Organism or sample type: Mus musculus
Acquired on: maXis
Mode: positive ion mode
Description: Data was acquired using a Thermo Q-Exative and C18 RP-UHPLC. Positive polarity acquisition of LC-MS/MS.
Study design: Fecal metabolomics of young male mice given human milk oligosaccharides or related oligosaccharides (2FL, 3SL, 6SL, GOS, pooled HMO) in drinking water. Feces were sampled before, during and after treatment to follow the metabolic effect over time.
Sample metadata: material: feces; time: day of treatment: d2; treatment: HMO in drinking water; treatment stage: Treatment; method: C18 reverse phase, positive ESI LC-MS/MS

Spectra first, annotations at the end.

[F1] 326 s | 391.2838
119.084 0.25
133.102 0.24 C10H13+
145.100 0.27
147.117 0.35 C11H15+
159.117 0.34 C12H15+
199.150 0.27
201.163 0.36 C15H21+
213.163 0.25 C16H21+
215.179 1.00 C16H23+
261.184 0.23 C17H25O2+
309.256 0.30 C23H33+ (CH6O4 lost)
327.266 0.50 C23H35O+ (CH2O2 + H2O lost)
337.253 0.23 C24H33O+ (3 H2O lost)
355.263 0.30 C24H35O2+ (2 H2O lost)
[F2] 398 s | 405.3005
105.068 0.19
119.083 0.19
121.101 0.15 C9H13+
145.102 0.39 C11H13+
149.133 0.29 C11H17+
199.152 0.23
201.166 0.15
213.163 0.16 C16H21+
215.180 0.17 C16H23+
309.258 1.00 C23H33+ (C2H8O4 lost)
310.262 0.21
337.251 0.22 C24H33O+ (CH8O3 lost)
355.261 0.39 C24H35O2+ (CH6O2 lost)
369.280 0.15 C25H37O2+ (2 H2O lost)
[F3] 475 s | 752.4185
86.096 0.53 C5H12N+
101.069 0.40
129.102 0.62 C6H13N2O+
187.143 0.53 C9H19N2O2+
201.124 0.62
213.069 0.38 C7H7F2N6+
229.120 0.44
231.081 1.00
244.093 0.72
248.107 0.42
286.141 0.49
298.109 0.48
387.186 0.39
474.166 0.51

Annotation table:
F1 (391.2838): [M+H]+ of C24H38O4. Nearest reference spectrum 12-Ketolithocholic acid, CC(CCC(=O)O)C1CCC2C3CCC4CC(O)CCC4(C)C3CC(=O)C12C; the fit is partial, so an isomer is as likely.
F2 (405.3005): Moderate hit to methyl (3alpha)-3-hydroxy-12-oxocholan-24-oate, COC(=O)CCC(C)C1CCC2C3CCC4CC(O)CCC4(C)C3CC(=O)C12C; C25H40O4 as [M+H]+. The formula is firmer than the structure.
F3 (752.4185): Formula C42H51F2N9O2 ([M+H]+), rings plus double bonds: 21. No structure assigned.
